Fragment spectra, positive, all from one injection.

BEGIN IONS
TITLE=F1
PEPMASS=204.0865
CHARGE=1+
186.1491 8
186.0760 13 C8H12NO4+ (loss of H2O)
185.1371 15
183.0776 23
180.9599 9
162.0763 9 C6H12NO4+ (loss of C2H2O)
162.0072 8
161.0652 19
158.1178 7
144.0652 13 C6H10NO3+ (loss of C2H4O2)
138.0547 17 C7H8NO2+ (loss of CH6O3)
130.1421 8
129.1385 83
126.0549 100 C6H8NO2+ (loss of C2H6O3)
113.9639 6
113.1154 8
112.1121 75
98.0599 6 C5H8NO+ (loss of C3H6O4)
97.0285 8 C5H5O2+ (loss of C3H9NO3)
96.0445 7 C5H6NO+ (loss of C3H8O4)
95.0491 9 C6H7O+ (loss of C2H7NO4)
90.9765 8
84.9596 17
84.0809 11 C5H10N+ (loss of C3H4O5)
84.0445 55 C4H6NO+ (loss of C4H8O4)
60.0448 22 C2H6NO+ (loss of C6H8O4)
58.0655 7 C3H8N+ (loss of C5H6O5)
END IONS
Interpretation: The ion is C8H14NO5+. (p = 1.00). Retention time: 115 s.
Ranked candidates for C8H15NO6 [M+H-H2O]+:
N-acetylglucosamine, CC(=O)NC1C(O)OC(CO)C(O)C1O (0.15)
other (0.85)

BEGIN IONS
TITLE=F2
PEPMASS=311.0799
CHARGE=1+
311.0801 100 C12H15N4O4S+ precursor
245.1032 18 C12H13N4O2+ (loss of H2O2S)
230.0796 3
218.0230 11 C6H8N3O4S+ (loss of C6H7N)
173.0584 3
156.0768 81 C6H10N3O2+ (loss of C6H5NO2S)
156.0114 63 C6H6NO2S+ (loss of C6H9N3O2)
155.0688 5
110.0599 3 C6H8NO+
108.0443 37 C6H6NO+
92.0494 15 C6H6N+
68.0498 4
END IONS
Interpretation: [M+H]+, C12H14N4O4S, COc1cc(NS(=O)(=O)c2ccc(N)cc2)nc(OC)n1, Sulfadimethoxine [level 2] The spectrum does not separate it from Sulfadoxine (COc1ncnc(NS(=O)(=O)c2ccc(N)cc2)c1OC). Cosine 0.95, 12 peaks. Retention time: 129 s.

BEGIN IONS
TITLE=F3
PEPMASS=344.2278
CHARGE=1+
327.2009 25 C14H31O8+ (loss of NH3)
177.1121 16 C8H17O4+ (*CCOCCOCCOCCO)
133.0859 66 C6H13O3+ (*CCOCCOCCO)
89.0597 100 C4H9O2+ (*CCOCCO)
END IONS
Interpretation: C14H30O8, seen as [M+NH4]+; assigned to heptaethylene glycol, OCCOCCOCCOCCOCCOCCOCCO. (p = 0.96). Retention time: 112 s.
Ranked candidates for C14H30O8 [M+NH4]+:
heptaethylene glycol, OCCOCCOCCOCCOCCOCCOCCO (0.96)
other (0.04)

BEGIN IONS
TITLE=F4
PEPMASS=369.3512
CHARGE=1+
369.3513 100 C27H45+ precursor
318.8783 16
259.2423 10 C19H31+ (loss of C8H14)
250.9376 15
243.2108 17 C18H27+ (loss of C9H18)
233.2263 18 C17H29+ (loss of C10H16)
232.9283 20
215.1795 17 C16H23+ (loss of C11H22)
203.1803 10 C15H23+ (loss of C12H22)
175.1481 34 C13H19+ (loss of C14H26)
161.1324 92 C12H17+
149.1326 25 C11H17+
147.1167 80 C11H15+
135.1168 59 C10H15+
133.1011 19 C10H13+
123.1167 22 C9H15+
121.1012 22 C9H13+
109.1011 69 C8H13+
107.0854 33 C8H11+
105.0699 23 C8H9+
95.0854 63 C7H11+
93.0699 21 C7H9+
87.0441 22
83.0855 32 C6H11+
81.0699 46 C6H9+
71.0858 19 C5H11+
69.0702 26 C5H9+
67.0546 17 C5H7+
END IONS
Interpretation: The ion is C27H45+. (p = 1.00). Retention time: 67 s.

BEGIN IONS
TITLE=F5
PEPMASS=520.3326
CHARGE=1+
177.1121 13 C8H17O4+ (*CCOCCOCCOCCO)
133.0859 56 C6H13O3+ (*CCOCCOCCO)
89.0597 100 C4H9O2+ (*CCOCCO)
87.0441 9 C4H7O2+
END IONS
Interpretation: [M+NH4]+, C22H46O12, OCCOCCOCCOCCOCCOCCOCCOCCOCCOCCOCCO, undecaethylene glycol [level 2]. Retention time: 117 s.

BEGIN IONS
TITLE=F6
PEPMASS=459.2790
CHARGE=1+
447.3513 4
177.1122 7 C8H17O4+ (*CCOCCOCCOCCO)
133.0860 54 C6H13O3+ (*CCOCCOCCO)
89.0597 100 C4H9O2+ (*CCOCCO)
87.0441 8 C4H7O2+
73.0287 13 C3H5O2+
END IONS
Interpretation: C20H42O11, seen as [M+H]+; assigned to decaethylene glycol, OCCOCCOCCOCCOCCOCCOCCOCCOCCOCCO. Likely class: Organooxygen compounds. (p = 0.92). Retention time: 62 s.
Ranked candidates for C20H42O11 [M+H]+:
decaethylene glycol, OCCOCCOCCOCCOCCOCCOCCOCCOCCOCCO (0.92)
other (0.08)

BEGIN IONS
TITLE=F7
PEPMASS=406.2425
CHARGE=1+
337.6645 8
283.2635 16
255.2317 9 C16H31O2+ (loss of C3H5NO6)
228.2850 7
173.8987 7
149.1326 100 C11H17+
135.0029 35
121.1012 14 C9H13+
107.0854 40 C8H11+
96.0363 7
93.0697 26 C7H9+
END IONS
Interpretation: C19H36NO8+; most likely C19H32O8 as [M+NH4]+. No structure assigned. Another ion of the same compound would help confirm this. (p = 0.92). Retention time: 145 s.

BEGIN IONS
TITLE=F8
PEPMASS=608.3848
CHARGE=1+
177.1121 15 C8H17O4+
133.0859 60 C6H13O3+
131.0702 4
89.0597 100 C4H9O2+
87.0440 13 C4H7O2+
END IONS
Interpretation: Tentative: HO-PEG13-OH (C26H54O14, [M+NH4]+), OCCOCCOCCOCCOCCOCCOCCOCCOCCOCCOCCOCCOCCO, or a close isomer. Retention time: 119 s.

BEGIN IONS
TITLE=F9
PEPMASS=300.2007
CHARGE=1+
283.1746 40 C12H27O7+ (loss of NH3)
248.9401 14
232.9273 4
230.9289 7
204.9328 6
177.1121 15
133.0858 56 C6H13O3+ (*CCOCCOCCO)
89.0597 100 C4H9O2+ (*CCOCCO)
END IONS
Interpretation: C12H26O7, seen as [M+NH4]+; assigned to Hexaethylene glycol, OCCOCCOCCOCCOCCOCCO. Likely class: Organooxygen compounds. (p = 0.91). Retention time: 97 s.
Ranked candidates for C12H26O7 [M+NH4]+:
Hexaethylene glycol, OCCOCCOCCOCCOCCOCCO (0.91)
other (0.09)

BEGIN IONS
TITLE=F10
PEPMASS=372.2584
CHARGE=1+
330.9205 8
327.2007 23 C14H31O8+ (loss of C2H7N)
177.1121 17 C8H17O4+ (loss of C8H21NO4)
133.0858 64 C6H13O3+
103.0390 5 C4H7O3+
90.0628 6
89.0597 100 C4H9O2+
87.0441 5 C4H7O2+
73.0285 14 C3H5O2+
END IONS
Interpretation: C16H38NO8+; most likely C16H34O8 as [M+NH4]+. No structure assigned. (p = 0.97). Retention time: 112 s.
Ranked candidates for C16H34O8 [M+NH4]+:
CCOCCOCCOCCOCCOCCOCCOCCO (0.30)
other (0.70)

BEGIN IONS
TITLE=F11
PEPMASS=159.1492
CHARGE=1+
159.1483 33 C8H19N2O+ precursor
142.1226 36 C8H16NO+ (loss of NH3)
131.9741 7
125.0023 9
118.0863 4
114.1277 11 C7H16N+ (loss of CH3NO)
114.0912 9 C6H12NO+ (loss of C2H7N)
113.9636 9
113.1151 5
112.1121 32 C7H14N+ (loss of CH5NO)
112.0754 9
103.1230 5 C5H15N2+ (loss of C3H4O)
102.0913 24 C5H12NO+ (loss of C3H7N)
102.0549 7
100.0756 19 C5H10NO+ (loss of C3H9N)
97.0075 5
90.9766 63
86.0965 100 C5H12N+ (loss of C3H7NO)
86.0601 14 C4H8NO+ (loss of C4H11N)
84.0809 5 C5H10N+ (loss of C3H9NO)
72.0810 23 C4H10N+ (loss of C4H9NO)
70.0653 4 C4H8N+ (loss of C4H11NO)
69.0701 8 C5H9+ (loss of C3H10N2O)
64.9776 7
57.0703 6 C4H9+ (loss of C4H10N2O)
56.0499 7 C3H6N+ (loss of C5H13NO)
END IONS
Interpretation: C8H19N2O+; most likely C8H18N2O as [M+H]+. No structure assigned. (p = 0.92). Retention time: 149 s.
Ranked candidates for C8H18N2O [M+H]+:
C3:0 Cadaverine, CCC(=O)NCCCCCN (0.30)
other (0.70)

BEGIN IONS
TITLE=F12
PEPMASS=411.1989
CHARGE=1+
411.1981 90 C19H32NaO8+ precursor
351.1768 70 C17H28NaO6+ (loss of C2H4O2)
291.1558 13 C15H24NaO4+ (loss of C4H8O4)
238.7290 6
202.2251 6
199.1693 55 C12H23O2+
171.1379 7 C10H19O2+
149.1324 100 C11H17+
129.9875 10
127.9828 6
121.1011 23 C9H13+
112.1116 6
107.0856 44 C8H11+
93.0699 31 C7H9+
81.0701 10 C6H9+
79.0545 15 C6H7+
END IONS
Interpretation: C19H32NaO8+; most likely C19H32O8 as [M+Na]+. No structure assigned. (p = 0.94). Retention time: 145 s.

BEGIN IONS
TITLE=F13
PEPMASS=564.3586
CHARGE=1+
177.1121 14 C8H17O4+ (*CCOCCOCCOCCO)
133.0858 59 C6H13O3+ (*CCOCCOCCO)
89.0597 100 C4H9O2+ (*CCOCCO)
87.0441 10 C4H7O2+
END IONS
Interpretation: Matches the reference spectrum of dodecaethylene glycol. Formula C24H50O13, ion [M+NH4]+, structure OCCOCCOCCOCCOCCOCCOCCOCCOCCOCCOCCOCCO. Regioisomers cannot be ruled out by MS2. Retention time: 119 s.

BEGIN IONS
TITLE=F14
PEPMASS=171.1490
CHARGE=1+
171.1491 100 C9H19N2O+ precursor
154.1227 40 C9H16NO+ (loss of NH3)
154.0866 16
148.0182 4
142.1227 4 C8H16NO+ (loss of CH3N)
130.0860 7
128.1069 13 C7H14NO+ (loss of C2H5N)
128.0708 3
126.1275 8 C8H16N+ (loss of CH3NO)
126.0913 21 C7H12NO+ (loss of C2H7N)
126.0547 3
112.1121 37 C7H14N+ (loss of C2H5NO)
112.0758 19 C6H10NO+ (loss of C3H9N)
110.0598 6
100.1120 33 C6H14N+ (loss of C3H5NO)
100.0757 13 C5H10NO+ (loss of C4H9N)
98.0965 26 C6H12N+ (loss of C3H7NO)
97.0074 4
89.0709 63 C3H9N2O+ (loss of C6H10)
86.0965 17 C5H12N+ (loss of C4H7NO)
84.0809 18 C5H10N+ (loss of C4H9NO)
83.0857 12 C6H11+ (loss of C3H8N2O)
72.0809 11 C4H10N+ (loss of C5H9NO)
72.0446 45 C3H6NO+ (loss of C6H13N)
70.0653 8 C4H8N+ (loss of C5H11NO)
68.0496 7 C4H6N+ (loss of C5H13NO)
60.0447 4 C2H6NO+ (loss of C7H13N)
55.0545 8 C4H7+ (loss of C5H12N2O)
END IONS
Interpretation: C9H19N2O+; most likely C9H18N2O as [M+H]+. No structure assigned. (p = 0.91). Retention time: 148 s.

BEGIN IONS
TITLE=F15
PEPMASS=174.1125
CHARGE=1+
174.1144 26 C8H16NO3+ precursor
156.1019 19 C8H14NO2+ (loss of H2O)
151.9379 10
145.1338 11
132.1019 19 C6H14NO2+ (loss of C2H2O)
131.1178 31
128.1432 24
128.1068 64 C7H14NO+ (loss of CH2O2)
114.0914 42 C6H12NO+ (loss of C2H4O2)
114.0551 5 C5H8NO2+ (loss of C3H8O)
100.1119 5 C6H14N+ (loss of C2H2O3)
100.0756 43 C5H10NO+ (loss of C3H6O2)
90.0548 5 C3H8NO2+ (loss of C5H8O)
87.0998 6
87.0441 16 C4H7O2+ (loss of C4H9NO)
86.0965 100 C5H12N+ (loss of C3H4O3)
86.0602 4 C4H8NO+ (loss of C4H8O2)
72.0810 12 C4H10N+ (loss of C4H6O3)
END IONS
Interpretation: C8H16NO3+; most likely C8H15NO3 as [M+H]+. No structure assigned. (p = 0.99). Retention time: 150 s.
Ranked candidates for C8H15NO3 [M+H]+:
N-acetyl-l-leucine, CC(=O)NC(CC(C)C)C(=O)O (0.30)
N-Acetyl-allo-isoleucine, CCC(C)C(NC(C)=O)C(=O)O (0.07)
N-acetyl-d-norleucine, CCCCC(NC(C)=O)C(=O)O (0.04)
other (0.59)

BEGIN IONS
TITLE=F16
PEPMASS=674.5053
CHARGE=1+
175.1328 14 C9H19O3+
117.0910 40 C6H13O2+
115.0751 6 C6H11O2+
89.0596 14 C4H9O2+ (*COC(C)CO)
59.0495 100 C3H7O+
57.0339 7 C3H5O+
END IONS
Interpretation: C33H68O12, seen as [M+NH4]+; assigned to PPG (11), CC(O)COC(C)COC(C)COC(C)COC(C)COC(C)COC(C)COC(C)COC(C)COC(C)COC(C)CO. Likely class: Organooxygen compounds. (p = 0.92). Retention time: 145 s.
Ranked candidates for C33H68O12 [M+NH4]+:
PPG (11), CC(O)COC(C)COC(C)COC(C)COC(C)COC(C)COC(C)COC(C)COC(C)COC(C)COC(C)CO (0.92)
other (0.08)

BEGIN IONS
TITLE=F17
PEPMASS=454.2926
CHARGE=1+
358.8535 8
314.2754 7
313.2731 100 C19H37O3+ (loss of C2H8NO4P)
282.2781 11 C18H36NO+ (loss of C3H9O6P)
199.1692 38 C12H23O2+
171.1381 7 C10H19O2+
155.0102 8 C3H8O5P+
71.0858 8 C5H11+
62.0604 21 C2H8NO+
57.0703 10 C4H9+
END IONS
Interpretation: lysophosphatidylethanolamine; LPE 16:0; C21H44NO7P; [M+H]+. Retention time: 149 s.

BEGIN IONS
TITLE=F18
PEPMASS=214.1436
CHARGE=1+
214.1435 100 C11H20NO3+ precursor
204.9329 10
196.1334 22 C11H18NO2+ (loss of H2O)
196.0965 10
194.9479 7
193.9455 4
176.9381 18
168.1380 9 C10H18NO+ (loss of CH2O2)
168.1017 8 C9H14NO2+ (loss of C2H6O)
168.0652 10
158.9276 10
154.0855 7 C8H12NO2+ (loss of C3H8O)
140.1070 9 C8H14NO+ (loss of C3H6O2)
136.0749 6 C8H10NO+ (loss of C3H10O2)
126.0911 4 C7H12NO+ (loss of C4H8O2)
126.0550 26 C6H8NO2+ (loss of C5H12O)
125.0053 7
112.0753 3 C6H10NO+ (loss of C5H10O2)
111.0440 4 C6H7O2+ (loss of C5H13NO)
102.9699 4
100.0757 7 C5H10NO+ (loss of C6H10O2)
98.0963 7 C6H12N+ (loss of C5H8O3)
95.0487 8 C6H7O+ (loss of C5H13NO2)
88.0756 8 C4H10NO+ (loss of C7H10O2)
86.0964 16 C5H12N+ (loss of C6H8O3)
86.0599 3 C4H8NO+ (loss of C7H12O2)
84.9597 19
84.0806 8 C5H10N+ (loss of C6H10O3)
END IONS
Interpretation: The ion is C11H20NO3+. (p = 0.99). Retention time: 131 s.

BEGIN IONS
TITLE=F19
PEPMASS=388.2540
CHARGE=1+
371.2274 15 C16H35O9+ (loss of NH3)
177.1121 16 C8H17O4+ (*CCOCCOCCOCCO)
133.0859 62 C6H13O3+ (*CCOCCOCCO)
89.0597 100 C4H9O2+ (*CCOCCO)
87.0441 5 C4H7O2+
END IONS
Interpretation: C16H34O9, seen as [M+NH4]+; assigned to Octaethylene glycol, OCCOCCOCCOCCOCCOCCOCCOCCO. Likely class: Organooxygen compounds. (p = 0.91). Retention time: 139 s.
Ranked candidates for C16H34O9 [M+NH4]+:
Octaethylene glycol, OCCOCCOCCOCCOCCOCCOCCOCCO (0.91)
other (0.09)

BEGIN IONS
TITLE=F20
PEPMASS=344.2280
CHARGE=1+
327.2011 25 C14H31O8+ (loss of NH3)
177.1122 14 C8H17O4+ (*CCOCCOCCOCCO)
133.0859 64 C6H13O3+ (*CCOCCOCCO)
89.0597 100 C4H9O2+ (*CCOCCO)
END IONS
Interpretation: C14H30O8, seen as [M+NH4]+; assigned to heptaethylene glycol, OCCOCCOCCOCCOCCOCCOCCO. Likely class: Organooxygen compounds. (p = 0.96). Retention time: 143 s.
Ranked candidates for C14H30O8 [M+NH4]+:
heptaethylene glycol, OCCOCCOCCOCCOCCOCCOCCO (0.96)
other (0.04)

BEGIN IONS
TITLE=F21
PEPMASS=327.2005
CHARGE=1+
327.2013 5 C14H31O8+ precursor
304.8995 5
298.9355 4
283.1748 6 C12H27O7+ (loss of C2H4O)
177.1121 11 C8H17O4+ (*CCOCCOCCOCCO)
133.0858 48 C6H13O3+ (*CCOCCOCCO)
89.0597 100 C4H9O2+ (*CCOCCO)
END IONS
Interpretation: C14H30O8, seen as [M+H]+; assigned to heptaethylene glycol, OCCOCCOCCOCCOCCOCCOCCO. Likely class: Organooxygen compounds. (p = 0.98). Retention time: 107 s.
Ranked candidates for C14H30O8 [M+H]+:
heptaethylene glycol, OCCOCCOCCOCCOCCOCCOCCO (0.98)
other (0.02)

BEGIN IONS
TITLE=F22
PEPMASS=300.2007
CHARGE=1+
283.1747 37 C12H27O7+ (loss of NH3)
272.9424 4
248.9398 13
230.9289 4
204.9338 6
177.1121 16
133.0859 55 C6H13O3+ (*CCOCCOCCO)
89.0597 100 C4H9O2+ (*CCOCCO)
END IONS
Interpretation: C12H26O7, seen as [M+NH4]+; assigned to Hexaethylene glycol, OCCOCCOCCOCCOCCOCCO. (p = 0.92). Retention time: 61 s.
Ranked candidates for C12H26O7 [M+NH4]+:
Hexaethylene glycol, OCCOCCOCCOCCOCCOCCO (0.92)
other (0.08)

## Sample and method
Instrument: Q Exactive
Study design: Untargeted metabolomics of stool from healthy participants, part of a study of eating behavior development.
Run details: run type: blank; method: C18 RP-UHPLC, Q Exactive, positive mode
Data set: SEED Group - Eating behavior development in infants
Keywords: Metabolomics
